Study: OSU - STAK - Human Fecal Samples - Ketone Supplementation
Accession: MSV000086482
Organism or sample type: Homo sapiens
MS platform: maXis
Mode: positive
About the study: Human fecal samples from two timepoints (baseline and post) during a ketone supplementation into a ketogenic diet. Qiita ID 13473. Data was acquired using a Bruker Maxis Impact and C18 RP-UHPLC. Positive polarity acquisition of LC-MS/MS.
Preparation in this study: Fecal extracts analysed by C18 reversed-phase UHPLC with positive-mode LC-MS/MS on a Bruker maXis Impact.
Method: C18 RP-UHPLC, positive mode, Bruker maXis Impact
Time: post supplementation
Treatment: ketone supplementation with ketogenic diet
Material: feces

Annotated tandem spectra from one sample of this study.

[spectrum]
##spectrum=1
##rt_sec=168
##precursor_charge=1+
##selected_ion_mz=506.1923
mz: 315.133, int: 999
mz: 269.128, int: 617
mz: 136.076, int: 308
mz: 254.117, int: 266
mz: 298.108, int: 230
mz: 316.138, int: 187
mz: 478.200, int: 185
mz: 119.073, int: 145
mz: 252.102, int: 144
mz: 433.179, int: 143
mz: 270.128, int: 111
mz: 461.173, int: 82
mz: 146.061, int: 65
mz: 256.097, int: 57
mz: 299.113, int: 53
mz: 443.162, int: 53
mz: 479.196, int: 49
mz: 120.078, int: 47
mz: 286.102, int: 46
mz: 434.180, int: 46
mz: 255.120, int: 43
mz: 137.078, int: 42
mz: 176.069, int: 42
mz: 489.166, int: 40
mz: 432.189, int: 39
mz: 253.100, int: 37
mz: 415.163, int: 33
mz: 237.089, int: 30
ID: Likely formula C27H27N3O7 ([M+H]+, ion C27H28N3O7+).
Ranked candidates for C27H27N3O7 [M+H]+: NC1Cc2ccc(O)c(c2)Oc2ccc(cc2)CC(C(=O)O)NC(=O)C(Cc2ccc(O)cc2)NC1=O (in silico), p=14% | NC1Cc2ccc(cc2)Oc2cc(ccc2O)CC(C(=O)O)N=C(O)C(Cc2ccc(O)cc2)N=C1O (in silico), p=3% | none of these, p=83%
Annotated peaks: m/z 119.073 C8H9N+• | m/z 136.076 C8H10NO+ | m/z 146.061 C9H8NO+ | m/z 252.102 C16H14NO2+ | m/z 254.117 C16H16NO2+ | m/z 256.097 C15H14NO3+ | m/z 269.128 C16H17N2O2+ | m/z 270.128 C20H16N+ | m/z 298.108 C17H16NO4+ | m/z 315.133 C17H19N2O4+ | m/z 443.162 C26H23N2O5+ (loss of CH5NO2) | m/z 461.173 C26H25N2O6+ (loss of CH3NO)

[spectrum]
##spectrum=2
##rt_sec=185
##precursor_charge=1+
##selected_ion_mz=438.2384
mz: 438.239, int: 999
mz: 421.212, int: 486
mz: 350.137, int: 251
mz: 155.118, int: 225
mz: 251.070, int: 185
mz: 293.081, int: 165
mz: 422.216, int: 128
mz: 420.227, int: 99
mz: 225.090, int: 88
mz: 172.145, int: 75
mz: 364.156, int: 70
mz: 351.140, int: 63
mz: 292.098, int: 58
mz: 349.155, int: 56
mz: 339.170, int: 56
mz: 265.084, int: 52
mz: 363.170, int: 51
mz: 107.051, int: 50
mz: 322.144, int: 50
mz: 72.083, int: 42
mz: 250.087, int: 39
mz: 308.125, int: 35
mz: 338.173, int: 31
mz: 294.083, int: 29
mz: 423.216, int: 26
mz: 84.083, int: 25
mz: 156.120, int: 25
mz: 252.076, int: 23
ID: Tentative: Lunarine (C25H31N3O4, [M+H]+), O=C1CCC23C=CC(O)=NCCCCNCCCN=C(O)C=Cc4ccc(c2c4)OC3C1, or a close isomer.
Annotated peaks: m/z 155.118 C8H15N2O+ | m/z 172.145 C8H18N3O+ | m/z 225.090 C15H13O2+ | m/z 251.070 C16H11O3+ | m/z 265.084 C15H11N3O2+• | m/z 292.098 C18H14NO3+ | m/z 293.081 C18H13O4+ | m/z 338.173 C21H24NO3+ | m/z 339.170 C20H23N2O3+ (loss of C5H9NO) | m/z 349.155 C21H21N2O3+ (loss of C4H11NO) | m/z 350.137 C21H20NO4+ (loss of C4H12N2) | m/z 363.170 C22H23N2O3+ (loss of C3H9NO) | m/z 364.156 C22H22NO4+ (loss of C3H10N2) | m/z 420.227 C25H30N3O3+ (loss of H2O) | m/z 421.212 C25H29N2O4+ (loss of NH3) | m/z 438.239 precursor

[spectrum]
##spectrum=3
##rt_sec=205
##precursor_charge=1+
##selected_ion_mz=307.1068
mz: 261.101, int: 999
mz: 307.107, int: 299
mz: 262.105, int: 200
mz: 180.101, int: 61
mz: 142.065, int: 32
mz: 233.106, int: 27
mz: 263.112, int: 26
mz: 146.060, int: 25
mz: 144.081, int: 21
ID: Likely formula C18H14N2O3 ([M+H]+, ion C18H15N2O3+).
Annotated peaks: m/z 261.101 C17H13N2O+ (loss of CH2O2) | m/z 307.107 precursor

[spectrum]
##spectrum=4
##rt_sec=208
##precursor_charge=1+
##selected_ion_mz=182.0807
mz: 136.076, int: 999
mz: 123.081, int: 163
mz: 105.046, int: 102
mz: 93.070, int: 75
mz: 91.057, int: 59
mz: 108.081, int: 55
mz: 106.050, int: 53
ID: Composition C9H12NO3+; not identified further.
Annotated peaks: m/z 93.070 C7H9+ (loss of C2H3NO3) | m/z 106.050 C3H8NO3+ (loss of C6H4) | m/z 108.081 C7H10N+ (loss of C2H2O3) | m/z 123.081 C8H11O+ (loss of CHNO2) | m/z 136.076 C8H10NO+ (loss of CH2O2)

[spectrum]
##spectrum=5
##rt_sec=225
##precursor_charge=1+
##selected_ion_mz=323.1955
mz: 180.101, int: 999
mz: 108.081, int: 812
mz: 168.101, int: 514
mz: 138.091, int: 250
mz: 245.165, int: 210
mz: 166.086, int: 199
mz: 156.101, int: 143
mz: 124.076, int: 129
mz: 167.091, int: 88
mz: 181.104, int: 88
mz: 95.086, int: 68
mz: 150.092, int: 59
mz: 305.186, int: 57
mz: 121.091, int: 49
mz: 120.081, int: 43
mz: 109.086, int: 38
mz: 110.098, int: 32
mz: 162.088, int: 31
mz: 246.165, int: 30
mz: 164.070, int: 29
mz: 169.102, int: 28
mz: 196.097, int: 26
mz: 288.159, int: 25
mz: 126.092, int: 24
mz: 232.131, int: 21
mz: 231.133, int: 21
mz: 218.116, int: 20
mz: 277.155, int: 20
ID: Ion formula probably C17H27N2O4+.
Annotated peaks: m/z 95.086 C7H11+ | m/z 108.081 C7H10N+ | m/z 120.081 C8H10N+ | m/z 124.076 C7H10NO+ | m/z 138.091 C8H12NO+ | m/z 150.092 C9H12NO+ | m/z 166.086 C9H12NO2+ | m/z 168.101 C9H14NO2+ | m/z 180.101 C10H14NO2+ | m/z 245.165 C15H21N2O+ (loss of C2H6O3) | m/z 305.186 C17H25N2O3+ (loss of H2O)

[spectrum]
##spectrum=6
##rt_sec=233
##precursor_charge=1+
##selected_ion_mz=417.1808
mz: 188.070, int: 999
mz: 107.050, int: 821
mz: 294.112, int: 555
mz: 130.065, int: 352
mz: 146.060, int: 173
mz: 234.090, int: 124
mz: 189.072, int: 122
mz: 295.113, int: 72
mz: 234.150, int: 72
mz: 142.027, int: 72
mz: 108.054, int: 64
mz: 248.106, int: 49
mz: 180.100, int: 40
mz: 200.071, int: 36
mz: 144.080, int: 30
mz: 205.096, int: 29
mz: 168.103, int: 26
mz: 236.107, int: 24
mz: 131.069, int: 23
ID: Likely formula C25H24N2O4 ([M+H]+, ion C25H25N2O4+).
Annotated peaks: m/z 107.050 C7H7O+ | m/z 130.065 C9H8N+ | m/z 146.060 C9H8NO+ | m/z 188.070 C11H10NO2+ | m/z 234.090 C13H14O4+• | m/z 248.106 C17H14NO+ | m/z 294.112 C18H16NO3+

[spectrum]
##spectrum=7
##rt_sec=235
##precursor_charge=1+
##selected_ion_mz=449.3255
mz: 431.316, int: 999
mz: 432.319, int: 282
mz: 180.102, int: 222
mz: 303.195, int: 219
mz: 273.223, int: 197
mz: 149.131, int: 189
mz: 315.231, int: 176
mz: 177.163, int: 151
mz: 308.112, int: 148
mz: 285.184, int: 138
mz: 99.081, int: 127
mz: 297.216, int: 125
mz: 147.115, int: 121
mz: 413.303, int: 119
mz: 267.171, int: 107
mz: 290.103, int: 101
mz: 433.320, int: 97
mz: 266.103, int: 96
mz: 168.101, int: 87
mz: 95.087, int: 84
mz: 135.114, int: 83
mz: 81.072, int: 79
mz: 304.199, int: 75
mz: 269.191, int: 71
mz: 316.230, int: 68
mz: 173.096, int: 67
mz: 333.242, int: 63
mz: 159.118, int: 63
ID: Composition C27H45O5+; not identified further.
Annotated peaks: m/z 99.081 C6H11O+ | m/z 149.131 C11H17+ | m/z 159.118 C12H15+ | m/z 173.096 C12H13O+ | m/z 177.163 C13H21+ | m/z 303.195 C19H27O3+ | m/z 315.231 C21H31O2+ | m/z 333.242 C21H33O3+ | m/z 413.303 C27H41O3+ (loss of 2 H2O) | m/z 431.316 C27H43O4+ (loss of H2O)

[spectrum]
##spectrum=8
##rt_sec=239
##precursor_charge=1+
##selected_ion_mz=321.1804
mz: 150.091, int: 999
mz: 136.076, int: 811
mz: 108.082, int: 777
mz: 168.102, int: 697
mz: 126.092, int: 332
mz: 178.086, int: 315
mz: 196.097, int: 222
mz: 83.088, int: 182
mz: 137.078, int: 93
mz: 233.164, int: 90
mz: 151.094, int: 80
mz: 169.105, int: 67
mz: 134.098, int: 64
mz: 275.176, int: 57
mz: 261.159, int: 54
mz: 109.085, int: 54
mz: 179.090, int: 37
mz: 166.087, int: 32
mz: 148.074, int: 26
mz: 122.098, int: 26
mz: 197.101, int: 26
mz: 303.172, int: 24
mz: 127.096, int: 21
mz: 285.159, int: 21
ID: Likely formula C17H24N2O4 ([M+H]+, ion C17H25N2O4+).
Annotated peaks: m/z 108.082 C7H10N+ | m/z 126.092 C7H12NO+ | m/z 136.076 C8H10NO+ | m/z 150.091 C9H12NO+ | m/z 168.102 C9H14NO2+ | m/z 178.086 C10H12NO2+ | m/z 196.097 C10H14NO3+ | m/z 233.164 C14H21N2O+ (loss of C3H4O3) | m/z 261.159 C15H21N2O2+ (loss of C2H4O2) | m/z 275.176 C16H23N2O2+ (loss of CH2O2)

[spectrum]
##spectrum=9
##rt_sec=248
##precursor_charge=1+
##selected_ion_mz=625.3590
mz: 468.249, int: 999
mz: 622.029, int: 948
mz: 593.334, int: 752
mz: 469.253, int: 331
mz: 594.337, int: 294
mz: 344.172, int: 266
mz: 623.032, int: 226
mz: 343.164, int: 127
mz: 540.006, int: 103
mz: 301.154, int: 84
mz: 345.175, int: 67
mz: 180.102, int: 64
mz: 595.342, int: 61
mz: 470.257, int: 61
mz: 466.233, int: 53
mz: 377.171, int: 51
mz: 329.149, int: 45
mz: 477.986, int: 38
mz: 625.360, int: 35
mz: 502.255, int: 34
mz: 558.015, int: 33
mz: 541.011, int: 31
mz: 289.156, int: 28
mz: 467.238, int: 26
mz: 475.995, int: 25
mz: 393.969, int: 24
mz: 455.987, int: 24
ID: Likely formula C34H48N4O7 ([M+H]+, ion C34H49N4O7+).
Annotated peaks: m/z 180.102 C10H14NO2+ | m/z 301.154 C17H21N2O3+ | m/z 329.149 C18H21N2O4+ | m/z 343.164 C19H23N2O4+ | m/z 344.172 C19H24N2O4+• | m/z 377.171 C19H25N2O6+ | m/z 466.233 C26H32N3O5+ | m/z 468.249 C26H34N3O5+ | m/z 593.334 C33H45N4O6+ (loss of CH4O) | m/z 625.360 precursor

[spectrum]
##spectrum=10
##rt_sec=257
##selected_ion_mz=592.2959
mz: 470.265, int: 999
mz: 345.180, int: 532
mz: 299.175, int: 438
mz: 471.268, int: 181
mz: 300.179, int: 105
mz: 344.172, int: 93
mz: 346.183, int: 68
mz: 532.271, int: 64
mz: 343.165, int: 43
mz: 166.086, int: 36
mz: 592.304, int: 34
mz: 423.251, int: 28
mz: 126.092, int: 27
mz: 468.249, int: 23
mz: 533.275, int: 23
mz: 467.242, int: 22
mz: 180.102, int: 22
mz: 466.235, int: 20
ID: No confident match or formula.

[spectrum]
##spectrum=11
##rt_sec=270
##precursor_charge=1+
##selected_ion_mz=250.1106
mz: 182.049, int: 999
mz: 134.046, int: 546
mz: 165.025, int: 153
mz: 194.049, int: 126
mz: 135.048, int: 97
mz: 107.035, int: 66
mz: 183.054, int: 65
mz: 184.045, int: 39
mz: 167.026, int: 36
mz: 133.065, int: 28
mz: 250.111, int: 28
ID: Likely formula C11H15N5S ([M+H]+, ion C11H16N5S+).
Ranked candidates for C11H15N5S [M+H]+: N-(3-methylbut-2-enyl)-2-methylsulfanyl-7H-purin-6-amine, CSc1nc(NCC=C(C)C)c2[nH]cnc2n1, p=34% | none of these, p=66%
Annotated peaks: m/z 107.035 C4H3N4+ | m/z 134.046 C5H4N5+ | m/z 182.049 C6H8N5S+ (loss of C5H8) | m/z 194.049 C7H8N5S+ (loss of C4H8) | m/z 250.111 precursor

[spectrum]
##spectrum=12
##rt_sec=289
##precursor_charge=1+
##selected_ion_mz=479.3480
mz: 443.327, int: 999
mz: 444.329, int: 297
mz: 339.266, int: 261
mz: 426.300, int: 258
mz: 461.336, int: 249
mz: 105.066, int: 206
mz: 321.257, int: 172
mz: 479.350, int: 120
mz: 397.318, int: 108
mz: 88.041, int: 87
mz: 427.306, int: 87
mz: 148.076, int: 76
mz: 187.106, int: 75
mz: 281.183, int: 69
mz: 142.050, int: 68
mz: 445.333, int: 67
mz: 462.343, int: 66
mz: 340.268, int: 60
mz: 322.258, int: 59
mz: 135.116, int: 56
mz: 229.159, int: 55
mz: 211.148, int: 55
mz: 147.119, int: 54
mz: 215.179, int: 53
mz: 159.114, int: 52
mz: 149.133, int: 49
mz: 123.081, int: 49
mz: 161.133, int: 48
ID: Likely formula C27H46N2O5 ([M+H]+, ion C27H47N2O5+). Class: Steroids and steroid derivatives.
Ranked candidates for C27H46N2O5 [M+H]+: CC(CCC(=O)NCC(N)C(=O)O)C1CCC2C3CCC4CC(O)CCC4(C)C3CC(O)C12C (in silico), p=14% | CC(CCC(=O)NC(CN)C(=O)O)C1CCC2C3CCC4CC(O)CCC4(C)C3CC(O)C12C (in silico), p=5% | CC(CCC(=O)NC(CO)C(N)=O)C1CCC2C3CCC4CC(O)CCC4(C)C3CC(O)C12C (in silico), p=3% | none of these, p=78%
Annotated peaks: m/z 105.066 C3H9N2O2+ | m/z 123.081 C8H11O+ | m/z 135.116 C10H15+ | m/z 142.050 C6H8NO3+ | m/z 148.076 C9H10NO+ | m/z 149.133 C11H17+ | m/z 161.133 C12H17+ | m/z 211.148 C16H19+ | m/z 215.179 C16H23+ | m/z 229.159 C16H21O+ | m/z 321.257 C24H33+ | m/z 426.300 C27H40NO3+ (loss of 2 H2O + NH3) | m/z 443.327 C27H43N2O3+ (loss of 2 H2O) | m/z 461.336 C27H45N2O4+ (loss of H2O) | m/z 479.350 precursor
